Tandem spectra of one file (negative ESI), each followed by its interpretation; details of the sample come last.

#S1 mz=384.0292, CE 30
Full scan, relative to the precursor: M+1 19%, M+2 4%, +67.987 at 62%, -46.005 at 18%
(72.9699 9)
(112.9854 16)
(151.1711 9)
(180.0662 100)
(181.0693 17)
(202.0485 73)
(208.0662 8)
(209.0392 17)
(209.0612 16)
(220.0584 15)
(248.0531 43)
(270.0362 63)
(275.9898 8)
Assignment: Unassigned. Eluted at 357 s.

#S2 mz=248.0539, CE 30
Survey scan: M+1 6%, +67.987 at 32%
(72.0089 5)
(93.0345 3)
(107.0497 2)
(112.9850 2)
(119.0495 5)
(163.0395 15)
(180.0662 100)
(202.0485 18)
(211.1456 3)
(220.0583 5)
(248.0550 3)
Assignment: Composition C10H11NNaO5-; not identified further. Class: Carboxylic acids and derivatives. This ion alone may not settle the call. (p = 0.97). Eluted at 360 s.
Annotated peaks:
  m/z 248.0550 C10H11NNaO5- (precursor)
  m/z 220.0583 C9H11NNaO4- (CO lost)
  m/z 202.0485 C9H9NNaO3- (CH2O2 lost)
  m/z 180.0662 C9H10NO3- (CHNaO2 lost)
  m/z 163.0395 C9H7O3- (CH4NNaO2 lost)
  m/z 119.0495 C8H7O-
  m/z 72.0089 C2H2NO2-

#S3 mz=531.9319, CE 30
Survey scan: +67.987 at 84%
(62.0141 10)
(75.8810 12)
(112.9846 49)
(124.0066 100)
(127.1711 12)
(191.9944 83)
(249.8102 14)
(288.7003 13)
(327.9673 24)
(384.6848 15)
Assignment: No annotation. Eluted at 371 s.

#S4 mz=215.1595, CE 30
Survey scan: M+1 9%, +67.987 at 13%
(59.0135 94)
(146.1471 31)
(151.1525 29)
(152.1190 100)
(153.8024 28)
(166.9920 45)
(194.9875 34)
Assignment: Unassigned. Eluted at 372 s.

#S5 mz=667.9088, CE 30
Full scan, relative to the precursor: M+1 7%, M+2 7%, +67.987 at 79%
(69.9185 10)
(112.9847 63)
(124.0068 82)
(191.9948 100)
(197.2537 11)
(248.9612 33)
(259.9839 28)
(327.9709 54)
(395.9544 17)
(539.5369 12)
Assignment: No annotation. Eluted at 373 s.

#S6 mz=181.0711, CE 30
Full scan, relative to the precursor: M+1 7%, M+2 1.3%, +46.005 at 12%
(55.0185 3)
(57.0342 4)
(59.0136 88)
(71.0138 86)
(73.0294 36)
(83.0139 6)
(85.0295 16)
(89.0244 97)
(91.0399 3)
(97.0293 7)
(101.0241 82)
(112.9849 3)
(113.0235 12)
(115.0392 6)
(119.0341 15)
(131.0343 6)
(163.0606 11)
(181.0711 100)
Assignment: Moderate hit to Mannitol, OCC(O)C(O)C(O)C(O)CO; C6H14O6 as [M-H]-. The formula is firmer than the structure. Eluted at 379 s.
Annotated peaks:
  m/z 181.0711 C6H13O6- (precursor)
  m/z 163.0606 C6H11O5- (H2O lost)
  m/z 131.0343 C5H7O4- (CH6O2 lost)
  m/z 119.0341 C4H7O4- (C2H6O2 lost)
  m/z 115.0392 C5H7O3- (CH6O3 lost)
  m/z 113.0235 C5H5O3- (CH8O3 lost)
  m/z 101.0241 C4H5O3- (C2H8O3 lost)
  m/z 97.0293 C5H5O2- (CH8O4 lost)
  m/z 89.0244 C3H5O3- (C3H8O3 lost)
  m/z 85.0295 C4H5O2- (C2H8O4 lost)
  m/z 83.0139 C4H3O2- (C2H10O4 lost)
  m/z 73.0294 C3H5O2-
  m/z 71.0138 C3H3O2-
  m/z 59.0136 C2H3O2-
  m/z 57.0342 C3H5O-
  m/z 55.0185 C3H3O-

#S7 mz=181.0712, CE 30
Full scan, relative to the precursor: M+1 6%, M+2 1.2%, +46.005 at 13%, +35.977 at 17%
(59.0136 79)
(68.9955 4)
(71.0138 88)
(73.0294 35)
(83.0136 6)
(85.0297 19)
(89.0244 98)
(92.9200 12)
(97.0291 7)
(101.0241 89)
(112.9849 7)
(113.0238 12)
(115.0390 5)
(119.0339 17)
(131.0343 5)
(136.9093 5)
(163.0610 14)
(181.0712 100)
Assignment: Tentative: Mannitol (C6H14O6, [M-H]-), OCC(O)C(O)C(O)C(O)CO, or a close isomer. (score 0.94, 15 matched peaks). Eluted at 383 s.
Annotated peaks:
  m/z 181.0712 C6H13O6- (precursor)
  m/z 163.0610 C6H11O5- (H2O lost)
  m/z 131.0343 C5H7O4- (CH6O2 lost)
  m/z 119.0339 C4H7O4- (C2H6O2 lost)
  m/z 115.0390 C5H7O3- (CH6O3 lost)
  m/z 113.0238 C5H5O3- (CH8O3 lost)
  m/z 101.0241 C4H5O3- (C2H8O3 lost)
  m/z 97.0291 C5H5O2- (CH8O4 lost)
  m/z 89.0244 C3H5O3- (C3H8O3 lost)
  m/z 85.0297 C4H5O2- (C2H8O4 lost)
  m/z 83.0136 C4H3O2- (C2H10O4 lost)
  m/z 73.0294 C3H5O2-
  m/z 71.0138 C3H3O2-
  m/z 59.0136 C2H3O2-

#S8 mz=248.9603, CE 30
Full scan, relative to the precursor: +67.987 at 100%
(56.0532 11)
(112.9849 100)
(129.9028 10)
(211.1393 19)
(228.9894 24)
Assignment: Not annotated. Eluted at 383 s.

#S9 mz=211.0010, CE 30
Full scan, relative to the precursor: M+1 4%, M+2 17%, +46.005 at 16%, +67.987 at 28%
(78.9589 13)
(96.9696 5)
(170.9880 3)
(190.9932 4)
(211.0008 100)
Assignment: Composition C5H8O7P-; not identified further. (p = 0.92). Eluted at 395 s.
Annotated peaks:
  m/z 211.0008 C5H8O7P- (precursor)
  m/z 96.9696 H2O4P-
  m/z 78.9589 O3P-

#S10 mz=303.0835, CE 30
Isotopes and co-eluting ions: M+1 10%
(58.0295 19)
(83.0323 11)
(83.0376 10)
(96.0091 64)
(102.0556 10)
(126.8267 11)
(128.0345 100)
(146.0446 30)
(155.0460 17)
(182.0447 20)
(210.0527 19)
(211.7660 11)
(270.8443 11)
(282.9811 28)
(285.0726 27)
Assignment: C11H16N2O8, [M-H]-: spaglumic acid or an isomer (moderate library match). O=C(O)CCC(NC(=O)C(CC(=O)O)NC(C)=O)C(=O)O. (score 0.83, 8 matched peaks). Eluted at 413 s.
Annotated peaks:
  m/z 285.0726 C11H13N2O7- (H2O lost)
  m/z 182.0447 C8H8NO4-
  m/z 155.0460 C6H7N2O3-
  m/z 146.0446 C5H8NO4-
  m/z 128.0345 C5H6NO3-
  m/z 102.0556 C4H8NO2-
  m/z 96.0091 C4H2NO2-
  m/z 58.0295 C2H4NO-

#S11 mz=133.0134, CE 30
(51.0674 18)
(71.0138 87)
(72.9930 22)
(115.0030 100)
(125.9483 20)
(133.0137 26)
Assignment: Composition C4H5O5-; not identified further. (p = 0.92). Eluted at 415 s.
Annotated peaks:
  m/z 133.0137 C4H5O5- (precursor)
  m/z 115.0030 C4H3O4- (H2O lost)
  m/z 72.9930 C2HO3- (C2H4O2 lost)
  m/z 71.0138 C3H3O2- (CH2O3 lost)

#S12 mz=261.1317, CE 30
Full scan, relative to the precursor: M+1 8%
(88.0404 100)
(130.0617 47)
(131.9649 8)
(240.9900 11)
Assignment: Composition C8H17N6O4-; not identified further. Class: Carboxylic acids and derivatives. (p = 0.94). Eluted at 415 s.
Annotated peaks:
  m/z 130.0617 C4H8N3O2-
  m/z 88.0404 C3H6NO2-

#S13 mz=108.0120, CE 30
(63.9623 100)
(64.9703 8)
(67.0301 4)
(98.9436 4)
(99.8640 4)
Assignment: Likely formula C2H7NO2S ([M-H]-, ion C2H6NO2S-). (p = 0.96). Eluted at 417 s.
Chance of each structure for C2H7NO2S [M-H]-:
  Hypotaurine, NCCS(=O)O, p=0.44
  N-methylmethanesulfonamide, CNS(C)(=O)=O, p=0.06
  none of these, p=0.50
Annotated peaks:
  m/z 64.9703 HO2S- (C2H5N lost)

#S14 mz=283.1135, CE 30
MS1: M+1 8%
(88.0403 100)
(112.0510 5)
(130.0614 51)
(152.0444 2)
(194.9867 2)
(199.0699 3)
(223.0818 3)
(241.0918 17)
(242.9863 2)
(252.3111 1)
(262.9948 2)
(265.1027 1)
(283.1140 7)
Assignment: Composition C8H16N6NaO4-; not identified further. This ion alone may not settle the call. (p = 0.92). Eluted at 418 s.
Annotated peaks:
  m/z 283.1140 C8H16N6NaO4- (precursor)
  m/z 241.0918 C7H14N4NaO4- (CH2N2 lost)
  m/z 130.0614 C4H8N3O2-
  m/z 112.0510 C4H6N3O-
  m/z 88.0403 C3H6NO2-

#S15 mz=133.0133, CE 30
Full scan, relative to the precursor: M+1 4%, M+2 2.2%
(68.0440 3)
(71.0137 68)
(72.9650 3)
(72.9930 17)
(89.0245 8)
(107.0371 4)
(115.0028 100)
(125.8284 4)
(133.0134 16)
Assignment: Composition C4H5O5-; not identified further. (p = 1.00). Eluted at 419 s.
Annotated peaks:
  m/z 133.0134 C4H5O5- (precursor)
  m/z 115.0028 C4H3O4- (H2O lost)
  m/z 89.0245 C3H5O3- (CO2 lost)
  m/z 72.9930 C2HO3- (C2H4O2 lost)
  m/z 71.0137 C3H3O2- (CH2O3 lost)

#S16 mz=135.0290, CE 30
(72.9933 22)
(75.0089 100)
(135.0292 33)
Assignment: Composition C4H7O5-; not identified further. (p = 1.00). Eluted at 421 s.
Annotated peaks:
  m/z 135.0292 C4H7O5- (precursor)
  m/z 75.0089 C2H3O3- (C2H4O2 lost)
  m/z 72.9933 C2HO3- (C2H6O2 lost)

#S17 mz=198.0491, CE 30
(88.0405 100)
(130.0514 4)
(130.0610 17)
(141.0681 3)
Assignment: Likely formula C4H9N3O2 ([M-H+HCOONa]-, ion C5H9N3NaO4-). This ion alone may not settle the call. (p = 0.91). Eluted at 422 s.
Annotated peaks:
  m/z 130.0514 C5H8NO3- (HN2NaO lost)
  m/z 88.0405 C3H6NO2-

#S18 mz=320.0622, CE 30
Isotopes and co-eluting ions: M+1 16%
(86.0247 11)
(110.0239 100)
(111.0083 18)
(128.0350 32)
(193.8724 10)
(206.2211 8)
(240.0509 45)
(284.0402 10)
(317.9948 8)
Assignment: Likely formula C11H15NO10 ([M-H]-, ion C11H14NO10-). (p = 0.98). Eluted at 422 s.
Chance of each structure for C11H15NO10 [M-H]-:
  O=C(O)CCC(NC(=O)CC(O)(CC(=O)O)C(=O)O)C(=O)O, p=0.47
  O=C(O)CCC(NC(=O)C(O)(CC(=O)O)CC(=O)O)C(=O)O, p=0.30
  none of these, p=0.23
Annotated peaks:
  m/z 284.0402 C11H10NO8- (2 H2O lost)
  m/z 240.0509 C10H10NO6- (CH4O4 lost)
  m/z 128.0350 C5H6NO3-
  m/z 111.0083 C5H3O3-
  m/z 110.0239 C5H4NO2-
  m/z 86.0247 C3H4NO2-

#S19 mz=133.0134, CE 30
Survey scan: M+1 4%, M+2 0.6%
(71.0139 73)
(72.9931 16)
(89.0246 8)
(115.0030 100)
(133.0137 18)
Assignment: Composition C4H5O5-; not identified further. (p = 0.92). Eluted at 423 s.
Annotated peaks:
  m/z 133.0137 C4H5O5- (precursor)
  m/z 115.0030 C4H3O4- (H2O lost)
  m/z 89.0246 C3H5O3- (CO2 lost)
  m/z 72.9931 C2HO3- (C2H4O2 lost)
  m/z 71.0139 C3H3O2- (CH2O3 lost)

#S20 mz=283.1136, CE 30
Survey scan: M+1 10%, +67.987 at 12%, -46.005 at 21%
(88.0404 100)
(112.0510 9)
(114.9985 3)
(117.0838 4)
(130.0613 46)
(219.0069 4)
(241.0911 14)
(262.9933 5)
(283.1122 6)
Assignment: Composition C8H16N6NaO4-; not identified further. This ion alone may not settle the call. (p = 0.92). Eluted at 423 s.
Annotated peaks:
  m/z 283.1122 C8H16N6NaO4- (precursor)
  m/z 241.0911 C7H14N4NaO4- (CH2N2 lost)
  m/z 130.0613 C4H8N3O2-
  m/z 112.0510 C4H6N3O-
  m/z 88.0404 C3H6NO2-

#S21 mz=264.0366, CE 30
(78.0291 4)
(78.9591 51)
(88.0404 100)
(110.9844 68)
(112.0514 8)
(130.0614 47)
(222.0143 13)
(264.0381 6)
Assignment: No confident match or formula. Eluted at 423 s.

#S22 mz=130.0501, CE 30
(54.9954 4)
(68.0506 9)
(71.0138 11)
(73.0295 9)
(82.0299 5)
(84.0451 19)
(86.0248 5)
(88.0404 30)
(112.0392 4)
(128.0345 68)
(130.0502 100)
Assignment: [M-H]-, C5H9NO3, C1(C(=O)O)CC(O)CN1, 4-hydroxyproline [level 2]. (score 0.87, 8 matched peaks). Eluted at 425 s.
Annotated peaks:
  m/z 130.0502 C5H8NO3- (precursor)
  m/z 112.0392 C5H6NO2- (H2O lost)
  m/z 86.0248 C3H4NO2- (C2H4O lost)
  m/z 84.0451 C4H6NO- (CH2O2 lost)
  m/z 82.0299 C4H4NO- (CH4O2 lost)
  m/z 73.0295 C3H5O2- (C2H3NO lost)
  m/z 71.0138 C3H3O2- (C2H5NO lost)
  m/z 68.0506 C4H6N- (CH2O3 lost)

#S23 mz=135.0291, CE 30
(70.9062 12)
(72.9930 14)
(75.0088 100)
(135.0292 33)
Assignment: Composition C4H7O5-; not identified further. (p = 0.93). Eluted at 426 s.
Annotated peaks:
  m/z 135.0292 C4H7O5- (precursor)
  m/z 75.0088 C2H3O3- (C2H4O2 lost)
  m/z 72.9930 C2HO3- (C2H6O2 lost)

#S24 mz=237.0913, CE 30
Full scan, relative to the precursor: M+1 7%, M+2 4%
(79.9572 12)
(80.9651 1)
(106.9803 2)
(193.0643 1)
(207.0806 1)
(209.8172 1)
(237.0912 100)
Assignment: 4-(2-Hydroxyethyl)-1-piperazineethanesulfonic acid, C8H18N2O4S, [M-H]-, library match (level 2). SMILES O=S(=O)([O-])CCN1CC[NH+](CCO)CC1. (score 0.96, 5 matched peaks). Eluted at 427 s.
Annotated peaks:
  m/z 237.0912 C8H17N2O4S- (precursor)
  m/z 207.0806 C7H15N2O3S- (CH2O lost)
  m/z 193.0643 C6H13N2O3S- (C2H4O lost)
  m/z 106.9803 C2H3O3S-
  m/z 80.9651 HO3S-

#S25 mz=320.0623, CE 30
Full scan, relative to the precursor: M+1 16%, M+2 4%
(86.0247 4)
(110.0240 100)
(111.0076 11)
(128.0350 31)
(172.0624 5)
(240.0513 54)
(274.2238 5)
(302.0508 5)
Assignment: Likely formula C11H15NO10 ([M-H]-, ion C11H14NO10-). (p = 1.00). Eluted at 427 s.
Chance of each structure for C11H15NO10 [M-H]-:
  O=C(O)CCC(NC(=O)CC(O)(CC(=O)O)C(=O)O)C(=O)O, p=0.47
  O=C(O)CCC(NC(=O)C(O)(CC(=O)O)CC(=O)O)C(=O)O, p=0.30
  none of these, p=0.23
Annotated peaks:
  m/z 302.0508 C11H12NO9- (H2O lost)
  m/z 240.0513 C10H10NO6- (CH4O4 lost)
  m/z 172.0624 C7H10NO4-
  m/z 128.0350 C5H6NO3-
  m/z 111.0076 C5H3O3-
  m/z 110.0240 C5H4NO2-
  m/z 86.0247 C3H4NO2-

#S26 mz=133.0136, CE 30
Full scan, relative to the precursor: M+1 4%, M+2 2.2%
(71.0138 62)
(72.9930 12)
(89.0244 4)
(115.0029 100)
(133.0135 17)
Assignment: Composition C4H5O5-; not identified further. (p = 0.92). Eluted at 427 s.
Annotated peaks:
  m/z 133.0135 C4H5O5- (precursor)
  m/z 115.0029 C4H3O4- (H2O lost)
  m/z 89.0244 C3H5O3- (CO2 lost)
  m/z 72.9930 C2HO3- (C2H4O2 lost)
  m/z 71.0138 C3H3O2- (CH2O3 lost)

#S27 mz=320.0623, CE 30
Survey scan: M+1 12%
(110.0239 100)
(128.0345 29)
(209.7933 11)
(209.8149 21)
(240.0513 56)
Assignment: Likely formula C11H15NO10 ([M-H]-, ion C11H14NO10-). (p = 0.96). Eluted at 431 s.
Chance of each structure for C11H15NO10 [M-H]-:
  O=C(O)CCC(NC(=O)CC(O)(CC(=O)O)C(=O)O)C(=O)O, p=0.47
  O=C(O)CCC(NC(=O)C(O)(CC(=O)O)CC(=O)O)C(=O)O, p=0.30
  none of these, p=0.23
Annotated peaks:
  m/z 240.0513 C10H10NO6- (CH4O4 lost)
  m/z 128.0345 C5H6NO3-
  m/z 110.0239 C5H4NO2-

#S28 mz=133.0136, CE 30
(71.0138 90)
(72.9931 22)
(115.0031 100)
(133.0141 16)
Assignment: Composition C4H5O5-; not identified further. (p = 0.92). Eluted at 432 s.
Annotated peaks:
  m/z 133.0141 C4H5O5- (precursor)
  m/z 115.0031 C4H3O4- (H2O lost)
  m/z 72.9931 C2HO3- (C2H4O2 lost)
  m/z 71.0138 C3H3O2- (CH2O3 lost)

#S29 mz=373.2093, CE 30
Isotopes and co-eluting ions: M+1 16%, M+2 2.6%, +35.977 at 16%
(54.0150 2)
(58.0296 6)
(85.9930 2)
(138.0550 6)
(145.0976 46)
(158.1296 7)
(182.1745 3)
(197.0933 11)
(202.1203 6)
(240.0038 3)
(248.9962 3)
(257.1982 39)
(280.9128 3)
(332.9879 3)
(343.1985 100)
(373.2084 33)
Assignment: Likely formula C16H30N4O6 ([M-H]-, ion C16H29N4O6-). (p = 0.99). Eluted at 433 s.
Chance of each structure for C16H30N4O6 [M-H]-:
  CC(=O)NC(C(=O)NC(CO)C(=O)NC(CCCCN)C(=O)O)C(C)C (in silico), p=0.17
  none of these, p=0.83
Annotated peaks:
  m/z 373.2084 C16H29N4O6- (precursor)
  m/z 343.1985 C15H27N4O5- (CH2O lost)
  m/z 257.1982 C12H25N4O2-
  m/z 202.1203 C8H16N3O3-
  m/z 197.0933 C9H13N2O3-
  m/z 158.1296 C7H16N3O-
  m/z 145.0976 C6H13N2O2-
  m/z 138.0550 C7H8NO2-
  m/z 58.0296 C2H4NO-

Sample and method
Mass spectrometer: Thermo Q Exactive HF hybrid Orbitrap
Run type: pooled QC
Sample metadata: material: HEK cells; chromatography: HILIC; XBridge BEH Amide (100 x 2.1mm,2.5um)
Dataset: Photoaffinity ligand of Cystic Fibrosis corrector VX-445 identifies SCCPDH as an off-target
